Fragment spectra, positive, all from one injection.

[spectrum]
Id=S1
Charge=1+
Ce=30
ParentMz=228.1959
228.196 : 45 (C13H26NO2+ (precursor))
211.170 : 29 (C13H23O2+ (loss of NH3))
193.159 : 61 (C13H21O+ (loss of H2O + NH3))
175.148 : 91 (C13H19+ (loss of 2 H2O + NH3))
109.101 : 72 (C8H13+)
97.101 : 36 (C7H13+)
95.086 : 100 (C7H11+)
83.086 : 52 (C6H11+)
81.070 : 46 (C6H9+)
67.054 : 38 (C5H7+)
Result: Ion formula C13H26NO2+; adduct and structure open. Likely class: Fatty Acyls. (p = 1.00). Elutes at 23.1 min.

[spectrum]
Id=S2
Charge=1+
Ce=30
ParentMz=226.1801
226.180 : 82 (C13H24NO2+ (precursor))
209.154 : 47 (C13H21O2+ (loss of NH3))
191.143 : 38 (C13H19O+ (loss of H2O + NH3))
173.133 : 100 (C13H17+ (loss of 2 H2O + NH3))
163.148 : 32 (C12H19+ (loss of CH5NO2))
131.086 : 29 (C10H11+ (loss of C3H13NO2))
107.086 : 43 (C8H11+)
95.086 : 72 (C7H11+)
93.070 : 30 (C7H9+)
81.070 : 77 (C6H9+)
Result: Ion formula C13H24NO2+; adduct and structure open. (p = 1.00). Elutes at 22.8 min.

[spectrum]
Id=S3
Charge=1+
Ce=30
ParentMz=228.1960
228.196 : 43 (C13H26NO2+ (precursor))
211.170 : 27 (C13H23O2+ (loss of NH3))
193.159 : 65 (C13H21O+ (loss of H2O + NH3))
175.148 : 89 (C13H19+ (loss of 2 H2O + NH3))
109.101 : 72 (C8H13+)
97.101 : 31 (C7H13+)
95.086 : 100 (C7H11+)
83.086 : 43 (C6H11+)
81.070 : 42 (C6H9+)
67.054 : 32 (C5H7+)
Result: Ion formula C13H26NO2+; adduct and structure open. (p = 1.00). Elutes at 23.0 min.

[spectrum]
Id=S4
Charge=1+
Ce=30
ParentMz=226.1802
226.180 : 100 (C13H24NO2+ (precursor))
209.154 : 39 (C13H21O2+ (loss of NH3))
191.143 : 39 (C13H19O+ (loss of H2O + NH3))
173.133 : 93 (C13H17+ (loss of 2 H2O + NH3))
163.149 : 32 (C12H19+ (loss of CH5NO2))
131.086 : 31 (C10H11+ (loss of C3H13NO2))
107.085 : 54 (C8H11+)
95.086 : 75 (C7H11+)
93.070 : 29 (C7H9+)
81.070 : 85 (C6H9+)
Result: Ion formula C13H24NO2+; adduct and structure open. (p = 1.00). Elutes at 23.1 min.

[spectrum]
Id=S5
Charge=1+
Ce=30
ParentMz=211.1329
211.133 : 100 (C12H19O3+ (precursor))
193.160 : 4
193.122 : 9 (C12H17O2+ (loss of H2O))
153.091 : 37 (C9H13O2+ (loss of C3H6O))
151.112 : 4 (C10H15O+ (loss of C2H4O2))
123.080 : 48 (C8H11O+ (loss of C4H8O2))
111.044 : 8 (C6H7O2+)
109.101 : 6 (C8H13+)
95.086 : 10 (C7H11+)
69.070 : 6 (C5H9+)
Result: Ion formula C12H19O3+; adduct and structure open. (p = 1.00). Elutes at 23.0 min.

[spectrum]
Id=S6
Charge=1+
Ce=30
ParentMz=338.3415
338.342 : 100 (C22H44NO+ (precursor))
321.316 : 24 (C22H41O+ (loss of NH3))
303.304 : 11 (C22H39+ (loss of H2O + NH3))
111.116 : 9 (C8H15+)
97.101 : 14 (C7H13+)
95.086 : 10 (C7H11+)
83.086 : 17 (C6H11+)
81.070 : 9 (C6H9+)
69.070 : 19 (C5H9+)
57.070 : 14 (C4H9+)
Result: Tentative: FA 22:1 amide (C22H43NO, [M+H]+). The chain is known only by its carbons and double bonds. (fatty acid amide). Elutes at 23.1 min.

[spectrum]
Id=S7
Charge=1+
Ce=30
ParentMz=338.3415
338.342 : 100 (C22H44NO+ (precursor))
321.316 : 26 (C22H41O+ (loss of NH3))
303.305 : 12 (C22H39+ (loss of H2O + NH3))
109.101 : 8 (C8H13+)
97.101 : 13 (C7H13+)
83.086 : 16 (C6H11+)
71.086 : 12 (C5H11+)
69.070 : 15 (C5H9+)
57.070 : 17 (C4H9+)
55.054 : 6 (C4H7+)
Result: C22H43NO, seen as [M+H]+: FA 22:1 amide. Double-bond position and branching are not determined. Belongs to fatty acid amide. Elutes at 23.2 min.

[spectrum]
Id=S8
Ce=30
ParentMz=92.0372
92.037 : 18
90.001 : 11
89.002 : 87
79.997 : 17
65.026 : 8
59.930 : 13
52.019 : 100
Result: No confident match or formula. Elutes at 23.0 min.

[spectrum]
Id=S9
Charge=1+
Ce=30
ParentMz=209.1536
209.154 : 100 (C13H21O2+ (precursor))
191.143 : 25 (C13H19O+ (loss of H2O))
173.133 : 58 (C13H17+ (loss of 2 H2O))
149.133 : 26 (C11H17+ (loss of C2H4O2))
109.101 : 22 (C8H13+)
107.086 : 32 (C8H11+)
95.086 : 84 (C7H11+)
93.070 : 27 (C7H9+)
81.070 : 97 (C6H9+)
67.054 : 44 (C5H7+)
Result: Ion formula C13H21O2+; adduct and structure open. (p = 1.00). Elutes at 22.8 min.

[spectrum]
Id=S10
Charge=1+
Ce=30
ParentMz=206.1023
206.103 : 64 (C8H16NO5+ (precursor))
199.057 : 4
198.160 : 4
182.953 : 6
181.813 : 5
160.097 : 74 (C7H14NO3+ (loss of CH2O2))
118.949 : 7
88.076 : 9 (C4H10NO+)
73.028 : 100 (C3H5O2+)
72.919 : 4
Result: Ion C8H16NO5+, likely [M+H]+ of C8H15NO5; structure open. Likely class: Carboxylic acids and derivatives. (p = 0.87). Elutes at 22.8 min.
Possible structures for C8H15NO5 [M+H]+ (probability): 0.12 O=COCCN(CCO)CCOC=O (in silico); 0.88 not listed

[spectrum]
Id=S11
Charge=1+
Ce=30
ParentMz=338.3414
338.341 : 100 (C22H44NO+ (precursor))
321.316 : 24 (C22H41O+ (loss of NH3))
303.306 : 14 (C22H39+ (loss of H2O + NH3))
107.966 : 10
97.102 : 20 (C7H13+)
95.086 : 11 (C7H11+)
83.086 : 19 (C6H11+)
71.086 : 12 (C5H11+)
69.070 : 19 (C5H9+)
57.070 : 17 (C4H9+)
Result: Level 3: C22H43NO | [M+H]+ | FA 22:1 amide or isomer. Elutes at 22.9 min.

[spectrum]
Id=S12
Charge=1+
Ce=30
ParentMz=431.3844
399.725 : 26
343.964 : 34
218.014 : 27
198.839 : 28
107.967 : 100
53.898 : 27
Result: Not annotated. Elutes at 23.1 min.

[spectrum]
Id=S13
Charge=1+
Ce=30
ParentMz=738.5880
738.589 : 20 (C43H80NO8+ (precursor))
474.342 : 5 (C25H48NO7+)
339.289 : 5 (C21H39O3+)
326.305 : 6 (C20H40NO2+)
308.292 : 3
118.050 : 100 (C4H8NO3+)
97.102 : 3
81.070 : 4
72.044 : 27 (C3H6NO+)
62.060 : 9 (C2H8NO+)
Result: Best formula C43H79NO8 as [M+H]+; not identified further. Elutes at 22.9 min.

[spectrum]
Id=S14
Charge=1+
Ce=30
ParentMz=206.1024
206.102 : 73 (C8H16NO5+ (precursor))
182.953 : 12
160.097 : 71 (C7H14NO3+ (loss of CH2O2))
134.082 : 6 (C5H12NO3+ (loss of C3H4O2))
118.950 : 6
116.052 : 8
114.091 : 7 (C6H12NO+ (loss of C2H4O4))
100.964 : 4
88.076 : 17 (C4H10NO+)
73.028 : 100 (C3H5O2+)
Result: Ion C8H16NO5+, likely [M+H]+ of C8H15NO5; structure open. (p = 0.88). Elutes at 23.0 min.
Possible structures for C8H15NO5 [M+H]+ (probability): 0.12 O=COCCN(CCO)CCOC=O (in silico); 0.88 not listed

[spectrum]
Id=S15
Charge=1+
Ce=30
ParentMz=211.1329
211.133 : 100 (C12H19O3+ (precursor))
165.127 : 8 (C11H17O+ (loss of CH2O2))
153.091 : 40 (C9H13O2+ (loss of C3H6O))
151.112 : 8 (C10H15O+ (loss of C2H4O2))
123.080 : 44 (C8H11O+ (loss of C4H8O2))
111.044 : 7 (C6H7O2+)
95.086 : 8 (C7H11+)
83.086 : 5 (C6H11+)
81.070 : 6 (C6H9+)
71.050 : 6 (C4H7O+)
Result: Ion formula C12H19O3+; adduct and structure open. (p = 1.00). Elutes at 23.1 min.

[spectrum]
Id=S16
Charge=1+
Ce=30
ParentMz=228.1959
228.196 : 42 (C13H26NO2+ (precursor))
211.169 : 25 (C13H23O2+ (loss of NH3))
193.159 : 51 (C13H21O+ (loss of H2O + NH3))
175.148 : 82 (C13H19+ (loss of 2 H2O + NH3))
109.101 : 63 (C8H13+)
97.101 : 26 (C7H13+)
95.086 : 100 (C7H11+)
83.086 : 41 (C6H11+)
81.070 : 40 (C6H9+)
67.054 : 27 (C5H7+)
Result: Ion formula C13H26NO2+; adduct and structure open. (p = 1.00). Elutes at 22.8 min.

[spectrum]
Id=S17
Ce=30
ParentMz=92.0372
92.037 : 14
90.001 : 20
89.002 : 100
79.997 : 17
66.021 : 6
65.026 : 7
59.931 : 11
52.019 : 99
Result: Unknown. Elutes at 23.1 min.

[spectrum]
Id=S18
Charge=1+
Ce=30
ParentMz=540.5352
540.536 : 100 (C34H70NO3+ (precursor))
311.294 : 26 (C20H39O2+)
300.288 : 14
284.295 : 15 (C18H38NO+)
283.264 : 6 (C18H35O2+)
282.280 : 7 (C18H36NO+)
256.264 : 24 (C16H34NO+)
209.115 : 5
88.076 : 5 (C4H10NO+)
60.045 : 15 (C2H6NO+)
Result: Ion formula C34H70NO3+; adduct and structure open. (p = 0.99). Elutes at 23.1 min.

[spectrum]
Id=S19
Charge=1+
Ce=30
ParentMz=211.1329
211.133 : 100 (C12H19O3+ (precursor))
193.123 : 8 (C12H17O2+ (loss of H2O))
175.149 : 6
165.128 : 6 (C11H17O+ (loss of CH2O2))
153.091 : 38 (C9H13O2+ (loss of C3H6O))
151.111 : 7 (C10H15O+ (loss of C2H4O2))
123.080 : 44 (C8H11O+ (loss of C4H8O2))
111.044 : 8 (C6H7O2+)
109.101 : 6 (C8H13+)
95.086 : 12 (C7H11+)
Result: Ion formula C12H19O3+; adduct and structure open. (p = 1.00). Elutes at 23.0 min.

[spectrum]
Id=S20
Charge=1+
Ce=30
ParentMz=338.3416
338.342 : 100 (C22H44NO+ (precursor))
321.316 : 25 (C22H41O+ (loss of NH3))
303.305 : 14 (C22H39+ (loss of H2O + NH3))
111.117 : 9 (C8H15+)
97.101 : 15 (C7H13+)
95.086 : 13 (C7H11+)
83.086 : 21 (C6H11+)
69.070 : 20 (C5H9+)
57.070 : 16 (C4H9+)
55.055 : 10 (C4H7+)
Result: Tentative: FA 22:1 amide (C22H43NO, [M+H]+). Elutes at 23.0 min.

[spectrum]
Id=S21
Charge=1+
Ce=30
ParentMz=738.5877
738.589 : 22 (C43H80NO8+ (precursor))
474.342 : 4 (C25H48NO7+)
456.333 : 4 (C25H46NO6+)
339.288 : 6
326.305 : 7 (C20H40NO2+)
118.050 : 100 (C4H8NO3+)
81.070 : 3
72.044 : 25 (C3H6NO+)
69.070 : 4
62.060 : 8 (C2H8NO+)
Result: Level 4: C43H79NO8 | [M+H]+. Elutes at 22.9 min.

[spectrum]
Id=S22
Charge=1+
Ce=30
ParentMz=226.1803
226.180 : 100 (C13H24NO2+ (precursor))
220.906 : 27
209.155 : 46 (C13H21O2+ (loss of NH3))
191.144 : 39 (C13H19O+ (loss of H2O + NH3))
173.133 : 95 (C13H17+ (loss of 2 H2O + NH3))
163.148 : 40 (C12H19+ (loss of CH5NO2))
131.086 : 30 (C10H11+ (loss of C3H13NO2))
107.085 : 47 (C8H11+)
95.086 : 58 (C7H11+)
81.070 : 74 (C6H9+)
Result: Ion formula C13H24NO2+; adduct and structure open. (p = 0.98). Elutes at 23.1 min.

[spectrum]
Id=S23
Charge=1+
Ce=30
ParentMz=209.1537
209.154 : 100 (C13H21O2+ (precursor))
173.132 : 43 (C13H17+ (loss of 2 H2O))
163.149 : 22 (C12H19+ (loss of CH2O2))
117.960 : 20
107.086 : 33 (C8H11+)
95.086 : 68 (C7H11+)
93.070 : 24 (C7H9+)
81.070 : 89 (C6H9+)
67.054 : 36 (C5H7+)
59.037 : 24
Result: Ion formula C13H21O2+; adduct and structure open. Possibly formed in the source. (p = 1.00). Elutes at 22.9 min.

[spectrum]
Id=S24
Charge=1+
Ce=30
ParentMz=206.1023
206.103 : 70 (C8H16NO5+ (precursor))
182.954 : 7
160.097 : 70 (C7H14NO3+ (loss of CH2O2))
134.081 : 5 (C5H12NO3+ (loss of C3H4O2))
118.949 : 10
116.053 : 7
114.091 : 8 (C6H12NO+ (loss of C2H4O4))
88.076 : 12 (C4H10NO+)
73.028 : 100 (C3H5O2+)
Result: Ion C8H16NO5+, likely [M+H]+ of C8H15NO5; structure open. Likely class: Carboxylic acids and derivatives. (p = 0.89). Elutes at 23.1 min.
Possible structures for C8H15NO5 [M+H]+ (probability): 0.12 O=COCCN(CCO)CCOC=O (in silico); 0.88 not listed

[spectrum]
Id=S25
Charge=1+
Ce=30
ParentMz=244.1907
244.191 : 49 (C13H26NO3+ (precursor))
227.165 : 37 (C13H23O3+ (loss of NH3))
226.180 : 80 (C13H24NO2+ (loss of H2O))
181.159 : 100 (C12H21O+ (loss of CH5NO2))
163.148 : 95 (C12H19+ (loss of CH7NO3))
107.967 : 66
97.102 : 56 (C7H13+)
83.086 : 61 (C6H11+)
81.070 : 50 (C6H9+)
69.070 : 38 (C5H9+)
Result: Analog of Brassylic acid (O=C(O)CCCCCCCCCCCC(=O)O); mass difference -0.9840, +HN -O. So [M+H]+ of C13H25NO3. Treat the relationship as a lead only. Elutes at 22.9 min.

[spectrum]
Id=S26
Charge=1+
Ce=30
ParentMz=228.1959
228.196 : 36 (C13H26NO2+ (precursor))
211.170 : 26 (C13H23O2+ (loss of NH3))
193.159 : 51 (C13H21O+ (loss of H2O + NH3))
175.148 : 98 (C13H19+ (loss of 2 H2O + NH3))
109.101 : 57 (C8H13+)
97.102 : 32 (C7H13+)
95.086 : 100 (C7H11+)
83.086 : 42 (C6H11+)
81.070 : 40 (C6H9+)
67.054 : 32 (C5H7+)
Result: Ion formula C13H26NO2+; adduct and structure open. Likely class: Fatty Acyls. (p = 1.00). Elutes at 23.1 min.

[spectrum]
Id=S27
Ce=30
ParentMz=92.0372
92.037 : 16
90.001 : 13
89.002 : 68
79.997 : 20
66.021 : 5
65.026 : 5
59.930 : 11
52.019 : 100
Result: No annotation. Elutes at 22.9 min.

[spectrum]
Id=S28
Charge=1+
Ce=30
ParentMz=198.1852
198.185 : 100 (C12H24NO+ (precursor))
181.159 : 44 (C12H21O+ (loss of NH3))
163.148 : 58 (C12H19+ (loss of H2O + NH3))
121.101 : 15 (C9H13+ (loss of C3H11NO))
97.101 : 20 (C7H13+)
83.086 : 48 (C6H11+)
81.070 : 20 (C6H9+)
69.070 : 17 (C5H9+)
57.070 : 20 (C4H9+)
55.054 : 16 (C4H7+)
Result: Ion formula C12H24NO+; adduct and structure open. (p = 1.00). Elutes at 22.8 min.

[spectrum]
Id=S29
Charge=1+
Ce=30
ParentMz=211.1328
211.133 : 100 (C12H19O3+ (precursor))
175.148 : 13
165.127 : 8 (C11H17O+ (loss of CH2O2))
153.091 : 37 (C9H13O2+ (loss of C3H6O))
151.112 : 8 (C10H15O+ (loss of C2H4O2))
123.080 : 48 (C8H11O+ (loss of C4H8O2))
111.044 : 10 (C6H7O2+)
109.101 : 10 (C8H13+)
95.086 : 19 (C7H11+)
81.070 : 8 (C6H9+)
Result: Ion formula C12H19O3+; adduct and structure open. (p = 1.00). Elutes at 22.9 min.

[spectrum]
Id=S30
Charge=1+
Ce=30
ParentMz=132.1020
132.101 : 52 (C6H14NO2+ (precursor))
122.019 : 67
115.076 : 100 (C6H11O2+ (loss of NH3))
112.856 : 55
73.028 : 47 (C3H5O2+ (loss of C3H9N))
72.081 : 95 (C4H10N+ (loss of C2H4O2))
Result: Ion formula C6H14NO2+; adduct and structure open. (p = 0.99). Elutes at 22.9 min.
Possible structures for C6H13NO2 [M+H]+ (probability): 0.08 2-(1,3-dioxolan-4-yl)propan-2-amine, CC(C)(N)C1COCO1; 0.05 5-methoxyoxan-2-amine, COC1CCC(N)OC1; 0.04 (2-amino-2-methylpropyl) acetate, CC(=O)OCC(C)(C)N; 0.83 not listed

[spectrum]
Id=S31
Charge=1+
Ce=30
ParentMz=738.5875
738.588 : 24 (C43H80NO8+ (precursor))
456.329 : 5
339.290 : 3
326.305 : 5 (C20H40NO2+)
308.295 : 4
118.050 : 100 (C4H8NO3+)
81.070 : 3
72.044 : 26 (C3H6NO+)
62.060 : 7 (C2H8NO+)
55.054 : 4 (C4H7+)
Result: Level 4: C43H79NO8 | [M+H]+. Elutes at 23.0 min.

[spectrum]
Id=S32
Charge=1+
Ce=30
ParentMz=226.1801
226.180 : 87 (C13H24NO2+ (precursor))
209.154 : 43 (C13H21O2+ (loss of NH3))
191.143 : 41 (C13H19O+ (loss of H2O + NH3))
173.132 : 100 (C13H17+ (loss of 2 H2O + NH3))
163.148 : 37 (C12H19+ (loss of CH5NO2))
131.086 : 35 (C10H11+ (loss of C3H13NO2))
107.086 : 46 (C8H11+)
95.086 : 74 (C7H11+)
81.070 : 81 (C6H9+)
67.054 : 29 (C5H7+)
Result: Ion formula C13H24NO2+; adduct and structure open. (p = 0.98). Elutes at 23.0 min.

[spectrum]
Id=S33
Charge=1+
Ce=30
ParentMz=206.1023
206.102 : 71 (C8H16NO5+ (precursor))
182.954 : 7
160.186 : 4
160.097 : 64 (C7H14NO3+ (loss of CH2O2))
118.949 : 7
116.053 : 7
114.091 : 8 (C6H12NO+ (loss of C2H4O4))
88.076 : 12 (C4H10NO+)
73.028 : 100 (C3H5O2+)
68.889 : 4
Result: Ion C8H16NO5+, likely [M+H]+ of C8H15NO5; structure open. Likely class: Carboxylic acids and derivatives. (p = 0.88). Elutes at 23.0 min.
Possible structures for C8H15NO5 [M+H]+ (probability): 0.12 O=COCCN(CCO)CCOC=O (in silico); 0.88 not listed

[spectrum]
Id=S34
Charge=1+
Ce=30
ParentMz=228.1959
228.197 : 36 (C13H26NO2+ (precursor))
211.169 : 24 (C13H23O2+ (loss of NH3))
193.159 : 48 (C13H21O+ (loss of H2O + NH3))
175.148 : 80 (C13H19+ (loss of 2 H2O + NH3))
109.101 : 66 (C8H13+)
97.101 : 25 (C7H13+)
95.086 : 100 (C7H11+)
83.086 : 44 (C6H11+)
81.070 : 45 (C6H9+)
67.054 : 37 (C5H7+)
Result: Ion formula C13H26NO2+; adduct and structure open. (p = 1.00). Elutes at 22.9 min.

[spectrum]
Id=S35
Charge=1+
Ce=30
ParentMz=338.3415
338.341 : 100 (C22H44NO+ (precursor))
321.316 : 25 (C22H41O+ (loss of NH3))
303.304 : 9 (C22H39+ (loss of H2O + NH3))
121.101 : 9 (C9H13+)
97.101 : 21 (C7H13+)
95.085 : 9 (C7H11+)
83.086 : 18 (C6H11+)
81.070 : 11 (C6H9+)
69.070 : 22 (C5H9+)
57.070 : 17 (C4H9+)
Result: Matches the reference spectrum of FA 22:1 amide: C22H43NO, ion [M+H]+. The chain is known only by its carbons and double bonds. Elutes at 22.8 min.

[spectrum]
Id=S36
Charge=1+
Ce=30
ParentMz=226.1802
226.180 : 96 (C13H24NO2+ (precursor))
209.154 : 45 (C13H21O2+ (loss of NH3))
173.133 : 100 (C13H17+ (loss of 2 H2O + NH3))
163.149 : 36 (C12H19+ (loss of CH5NO2))
131.086 : 33 (C10H11+ (loss of C3H13NO2))
107.086 : 47 (C8H11+)
95.086 : 79 (C7H11+)
93.070 : 35 (C7H9+)
81.070 : 83 (C6H9+)
67.054 : 39 (C5H7+)
Result: Ion formula C13H24NO2+; adduct and structure open. (p = 1.00). Elutes at 22.9 min.

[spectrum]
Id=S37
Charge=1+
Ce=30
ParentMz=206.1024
206.102 : 70 (C8H16NO5+ (precursor))
188.091 : 4 (C8H14NO4+ (loss of H2O))
182.952 : 5
171.810 : 4
160.097 : 65 (C7H14NO3+ (loss of CH2O2))
118.950 : 10
114.091 : 6 (C6H12NO+ (loss of C2H4O4))
88.076 : 13 (C4H10NO+)
73.028 : 100 (C3H5O2+)
Result: Ion C8H16NO5+, likely [M+H]+ of C8H15NO5; structure open. Likely class: Carboxylic acids and derivatives. (p = 0.88). Elutes at 22.9 min.
Possible structures for C8H15NO5 [M+H]+ (probability): 0.12 O=COCCN(CCO)CCOC=O (in silico); 0.88 not listed

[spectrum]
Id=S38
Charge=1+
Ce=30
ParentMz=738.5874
738.588 : 27 (C43H80NO8+ (precursor))
603.532 : 4
474.339 : 5
456.333 : 3
339.289 : 3
326.305 : 4 (C20H40NO2+)
118.050 : 100 (C4H8NO3+)
100.040 : 3
72.044 : 26 (C3H6NO+)
62.060 : 7 (C2H8NO+)
Result: Formula C43H79NO8 ([M+H]+), rings plus double bonds: 5. No structure assigned. Elutes at 22.8 min.

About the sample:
Acquired on: Thermo Q Exactive Orbitrap
This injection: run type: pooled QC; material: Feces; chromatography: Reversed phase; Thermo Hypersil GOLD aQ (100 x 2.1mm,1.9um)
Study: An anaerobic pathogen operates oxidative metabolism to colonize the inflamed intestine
